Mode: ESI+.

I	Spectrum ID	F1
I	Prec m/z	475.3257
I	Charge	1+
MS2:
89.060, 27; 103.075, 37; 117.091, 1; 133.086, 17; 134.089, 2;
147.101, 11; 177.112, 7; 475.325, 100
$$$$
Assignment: Likely formula C24H44N4O4 ([M+Na]+, ion C24H44N4NaO4+). Another ion of the same compound would help confirm this. Elutes at 213 s.
Peaks: 475.325 C24H44N4NaO4+ precursor; 147.101 C7H15O3+; 117.091 C6H13O2+; 103.075 C5H11O2+

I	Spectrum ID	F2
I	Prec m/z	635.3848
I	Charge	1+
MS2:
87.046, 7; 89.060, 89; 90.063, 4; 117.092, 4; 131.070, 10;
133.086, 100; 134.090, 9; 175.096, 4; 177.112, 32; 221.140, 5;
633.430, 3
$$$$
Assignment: The ion is C28H59O15+. Another ion of the same compound would help confirm this. Elutes at 219 s.
Peaks: 177.112 C8H17O4+; 175.096 C8H15O4+; 133.086 C6H13O3+; 131.070 C6H11O3+; 89.060 C4H9O2+

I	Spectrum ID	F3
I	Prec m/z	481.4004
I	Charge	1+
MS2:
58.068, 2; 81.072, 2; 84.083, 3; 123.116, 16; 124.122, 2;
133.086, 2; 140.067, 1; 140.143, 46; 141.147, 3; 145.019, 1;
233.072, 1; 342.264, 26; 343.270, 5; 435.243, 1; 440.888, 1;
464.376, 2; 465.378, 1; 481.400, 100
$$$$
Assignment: Neutral formula C28H52N2O4 ([M+H]+); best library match Bis(2,2,6,6-tetramethyl-4-piperidyl)sebacate, SMILES CC1(C)CC(OC(=O)CCCCCCCCC(=O)OC2CC(C)(C)NC(C)(C)C2)CC(C)(C)N1. Elutes at 249 s.
Peaks: 481.400 C28H53N2O4+ precursor; 342.264 C19H36NO4+ from *OC(=O)CCCCCCCCC(=O)OC1CC(C)(C)NC(C)(C)C1; 140.143 C9H18N+ from *C1CC(C)(C)NC(C)(C)C1; 123.116 C9H15+

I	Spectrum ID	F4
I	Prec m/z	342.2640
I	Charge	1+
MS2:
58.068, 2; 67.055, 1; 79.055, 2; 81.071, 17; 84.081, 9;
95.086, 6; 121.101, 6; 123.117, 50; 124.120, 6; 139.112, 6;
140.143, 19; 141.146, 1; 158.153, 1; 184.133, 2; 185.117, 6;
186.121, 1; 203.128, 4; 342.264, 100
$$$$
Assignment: The ion is C19H36NO4+. Class: Fatty Acyls. Elutes at 253 s.
Peaks: 342.264 C19H36NO4+ precursor; 203.128 C10H19O4+; 185.117 C10H17O3+; 140.143 C9H18N+; 139.112 C9H15O+; 123.117 C9H15+; 121.101 C9H13+; 95.086 C7H11+; 84.081 C5H10N+; 81.071 C6H9+

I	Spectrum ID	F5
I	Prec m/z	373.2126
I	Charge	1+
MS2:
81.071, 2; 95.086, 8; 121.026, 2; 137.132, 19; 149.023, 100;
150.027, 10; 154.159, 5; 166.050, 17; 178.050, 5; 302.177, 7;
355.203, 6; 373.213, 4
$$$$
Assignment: Likely formula C21H28N2O4 ([M+H]+, ion C21H29N2O4+). Elutes at 273 s.
Peaks: 373.213 C21H29N2O4+ precursor; 178.050 C9H8NO3+; 166.050 C8H8NO3+; 154.159 C10H20N+; 149.023 C8H5O3+; 137.132 C10H17+; 95.086 C7H11+

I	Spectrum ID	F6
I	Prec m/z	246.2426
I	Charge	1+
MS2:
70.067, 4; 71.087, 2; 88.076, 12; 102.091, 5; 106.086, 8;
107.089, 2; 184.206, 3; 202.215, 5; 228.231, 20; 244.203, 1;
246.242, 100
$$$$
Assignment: The ion is C14H32NO2+. Elutes at 278 s.
Peaks: 246.242 C14H32NO2+ precursor; 228.231 C14H30NO+ loss of H2O; 184.206 C12H26N+ loss of C2H6O2

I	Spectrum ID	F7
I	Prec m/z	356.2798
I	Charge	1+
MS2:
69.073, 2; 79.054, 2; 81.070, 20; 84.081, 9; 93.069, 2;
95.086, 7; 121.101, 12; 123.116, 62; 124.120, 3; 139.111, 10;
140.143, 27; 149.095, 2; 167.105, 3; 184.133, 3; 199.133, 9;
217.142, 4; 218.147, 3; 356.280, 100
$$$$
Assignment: Likely formula C20H37NO4 ([M+H]+, ion C20H38NO4+). Elutes at 289 s.
Possible structures for C20H37NO4 [M+H]+ (probability): COC(=O)CCCCCCCCC(=O)OC1CC(C)(C)NC(C)(C)C1 (in silico), p=0.20; something else, p=0.80
Peaks: 356.280 C20H38NO4+ precursor; 217.142 C11H21O4+; 199.133 C11H19O3+; 184.133 C10H18NO2+; 140.143 C9H18N+; 123.116 C9H15+; 121.101 C9H13+; 95.086 C7H11+; 84.081 C5H10N+; 81.070 C6H9+

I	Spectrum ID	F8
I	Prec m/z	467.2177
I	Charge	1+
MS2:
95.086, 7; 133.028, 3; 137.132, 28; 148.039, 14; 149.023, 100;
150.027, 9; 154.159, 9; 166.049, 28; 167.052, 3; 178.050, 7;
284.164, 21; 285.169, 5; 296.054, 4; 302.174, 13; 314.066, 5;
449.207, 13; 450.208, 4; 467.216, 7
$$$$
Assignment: Likely formula C26H30N2O6 ([M+H]+, ion C26H31N2O6+). Elutes at 291 s.
Peaks: 467.216 C26H31N2O6+ precursor; 449.207 C26H29N2O5+ loss of H2O; 314.066 C16H12NO6+; 302.174 C18H24NO3+; 284.164 C18H22NO2+; 178.050 C9H8NO3+; 166.049 C8H8NO3+; 154.159 C10H20N+; 149.023 C8H5O3+; 148.039 C8H6NO2+; 137.132 C10H17+; 95.086 C7H11+

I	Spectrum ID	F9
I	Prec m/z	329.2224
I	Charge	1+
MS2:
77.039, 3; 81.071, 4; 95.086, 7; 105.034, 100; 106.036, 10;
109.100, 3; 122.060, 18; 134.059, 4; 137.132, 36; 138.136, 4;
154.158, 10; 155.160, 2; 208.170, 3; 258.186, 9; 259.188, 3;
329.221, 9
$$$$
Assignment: Likely formula C20H28N2O2 ([M+H]+, ion C20H29N2O2+). Elutes at 297 s.
Possible structures for C20H28N2O2 [M+H]+ (probability): C=CC(=O)NC1CC(C)(C)CC(C)(CNC(=O)c2ccccc2)C1 (in silico), p=0.17; something else, p=0.83
Peaks: 329.221 C20H29N2O2+ precursor; 258.186 C17H24NO+ loss of C3H5NO; 137.132 C10H17+; 134.059 C8H8NO+; 122.060 C7H8NO+; 105.034 C7H5O+; 95.086 C7H11+

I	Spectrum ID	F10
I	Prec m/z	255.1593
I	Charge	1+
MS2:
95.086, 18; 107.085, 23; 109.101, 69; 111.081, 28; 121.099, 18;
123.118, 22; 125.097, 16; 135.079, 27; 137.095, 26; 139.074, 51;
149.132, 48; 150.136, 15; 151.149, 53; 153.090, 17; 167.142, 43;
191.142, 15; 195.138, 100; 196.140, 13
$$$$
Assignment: The ion is C14H23O4+. Elutes at 304 s.
Peaks: 195.138 C12H19O2+ loss of C2H4O2; 191.142 C13H19O+ loss of CH2O2 + H2O; 167.142 C11H19O+ loss of C3H4O3; 151.149 C11H19+; 149.132 C11H17+; 139.074 C8H11O2+; 137.095 C9H13O+; 135.079 C9H11O+; 125.097 C8H13O+; 123.118 C9H15+; 111.081 C7H11O+; 109.101 C8H13+; 107.085 C8H11+; 95.086 C7H11+

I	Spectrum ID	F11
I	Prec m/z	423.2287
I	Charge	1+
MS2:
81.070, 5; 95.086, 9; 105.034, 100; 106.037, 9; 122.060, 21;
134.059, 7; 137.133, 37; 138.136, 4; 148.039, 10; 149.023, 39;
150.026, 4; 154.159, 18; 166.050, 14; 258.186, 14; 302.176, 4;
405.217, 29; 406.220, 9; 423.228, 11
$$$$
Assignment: Likely formula C25H30N2O4 ([M+H]+, ion C25H31N2O4+). Elutes at 314 s.
Peaks: 423.228 C25H31N2O4+ precursor; 405.217 C25H29N2O3+ loss of H2O; 258.186 C17H24NO+; 166.050 C8H8NO3+; 154.159 C10H20N+; 149.023 C8H5O3+; 148.039 C8H6NO2+; 137.133 C10H17+; 134.059 C8H8NO+; 122.060 C7H8NO+; 105.034 C7H5O+; 95.086 C7H11+; 81.070 C6H9+

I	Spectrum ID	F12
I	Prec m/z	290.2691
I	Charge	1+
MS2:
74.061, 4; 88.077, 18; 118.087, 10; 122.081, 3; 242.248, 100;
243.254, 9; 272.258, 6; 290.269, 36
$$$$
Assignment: Best ion formula, uncertain: C16H36NO3+. Elutes at 322 s.
Possible structures for C16H36NO3 [M]+ (probability): dodecyl-hydroxy-bis(2-hydroxyethyl)azanium, CCCCCCCCCCCC[N+](O)(CCO)CCO, p=0.43; something else, p=0.57
Peaks: 290.269 C16H36NO3+ precursor; 272.258 C16H34NO2+ loss of H2O; 242.248 C15H32NO+ loss of CH4O2; 118.087 C5H12NO2+

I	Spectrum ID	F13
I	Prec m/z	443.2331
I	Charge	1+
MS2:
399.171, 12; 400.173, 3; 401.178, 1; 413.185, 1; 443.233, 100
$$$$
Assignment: The ion is C28H31N2O3+. Class: Benzopyrans. Elutes at 343 s.
Peaks: 443.233 C28H31N2O3+ precursor; 413.185 C26H25N2O3+ loss of C2H6; 399.171 C25H23N2O3+ loss of C3H8

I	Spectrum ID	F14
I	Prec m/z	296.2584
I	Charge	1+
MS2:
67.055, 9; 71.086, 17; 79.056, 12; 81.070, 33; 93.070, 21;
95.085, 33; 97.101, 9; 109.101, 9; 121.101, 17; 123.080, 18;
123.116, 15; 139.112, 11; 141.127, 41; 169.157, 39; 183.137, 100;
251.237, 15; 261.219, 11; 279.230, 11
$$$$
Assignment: The ion is C18H34NO2+. Elutes at 393 s.
Peaks: 279.230 C18H31O2+ loss of NH3; 251.237 C17H31O+ loss of CH3NO; 183.137 C11H19O2+; 141.127 C9H17O+; 139.112 C9H15O+; 123.116 C9H15+; 123.080 C8H11O+; 121.101 C9H13+; 109.101 C8H13+; 97.101 C7H13+; 95.085 C7H11+; 93.070 C7H9+; 81.070 C6H9+; 71.086 C5H11+

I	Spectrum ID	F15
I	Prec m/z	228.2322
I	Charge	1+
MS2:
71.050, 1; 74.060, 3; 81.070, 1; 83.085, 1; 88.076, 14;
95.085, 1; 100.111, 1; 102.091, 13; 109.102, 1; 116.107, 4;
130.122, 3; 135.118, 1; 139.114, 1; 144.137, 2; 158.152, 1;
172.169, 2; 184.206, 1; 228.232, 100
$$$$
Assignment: Likely formula C14H29NO ([M+H]+, ion C14H30NO+). Class: Fatty Acyls. Elutes at 423 s.
Possible structures for C14H29NO [M+H]+ (probability): Tetradecanamide, CCCCCCCCCCCCCC(N)=O, p=0.30; NN-Dimethyllauramide, CCCCCCCCCCCC(=O)N(C)C, p=0.09; something else, p=0.61
Peaks: 228.232 C14H30NO+ precursor; 184.206 C12H26N+ loss of C2H4O; 172.169 C10H22NO+ loss of C4H8; 130.122 C7H16NO+ loss of C7H14; 116.107 C6H14NO+; 109.102 C8H13+; 102.091 C5H12NO+; 100.111 C6H14N+; 95.085 C7H11+; 88.076 C4H10NO+; 83.085 C6H11+; 81.070 C6H9+; 74.060 C3H8NO+

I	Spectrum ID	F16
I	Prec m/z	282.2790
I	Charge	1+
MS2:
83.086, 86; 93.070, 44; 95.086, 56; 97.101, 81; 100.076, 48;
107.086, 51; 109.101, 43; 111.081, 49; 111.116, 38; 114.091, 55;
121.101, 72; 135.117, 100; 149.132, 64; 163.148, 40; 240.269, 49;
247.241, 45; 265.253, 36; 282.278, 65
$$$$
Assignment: The ion is C18H36NO+. Elutes at 476 s.
Peaks: 282.278 C18H36NO+ precursor; 247.241 C18H31+ loss of H2O + NH3; 240.269 C16H34N+ loss of C2H2O; 149.132 C11H17+; 135.117 C10H15+; 121.101 C9H13+; 114.091 C6H12NO+; 111.116 C8H15+; 111.081 C7H11O+; 109.101 C8H13+; 107.086 C8H11+; 100.076 C5H10NO+; 97.101 C7H13+; 95.086 C7H11+; 93.070 C7H9+; 83.086 C6H11+

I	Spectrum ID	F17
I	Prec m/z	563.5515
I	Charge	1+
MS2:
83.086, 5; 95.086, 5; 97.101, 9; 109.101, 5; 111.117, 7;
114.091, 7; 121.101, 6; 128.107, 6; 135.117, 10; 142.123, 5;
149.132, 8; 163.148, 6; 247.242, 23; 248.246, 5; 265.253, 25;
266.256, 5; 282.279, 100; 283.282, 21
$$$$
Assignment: The ion is C36H71N2O2+. Elutes at 477 s.
Peaks: 282.279 C18H36NO+; 265.253 C18H33O+; 247.242 C18H31+; 163.148 C12H19+; 149.132 C11H17+; 142.123 C8H16NO+; 135.117 C10H15+; 128.107 C7H14NO+; 121.101 C9H13+; 114.091 C6H12NO+; 111.117 C8H15+; 109.101 C8H13+; 97.101 C7H13+; 95.086 C7H11+; 83.086 C6H11+

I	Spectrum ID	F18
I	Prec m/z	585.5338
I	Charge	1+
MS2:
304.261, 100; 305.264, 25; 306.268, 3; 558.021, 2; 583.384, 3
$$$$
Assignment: The ion is C36H70N2NaO2+. Another ion of the same compound would help confirm this. Elutes at 479 s.
Peaks: 304.261 C18H35NNaO+

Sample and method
Source given for the study: Marine Sediment
Acquired on: impact
Method: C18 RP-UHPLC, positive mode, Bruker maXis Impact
Extract: 50% methanol
Material: marine reef sediment
Data set: SEED Sediment Samples Dec 2018
Keywords: Marine Sediment, Reef, Soil
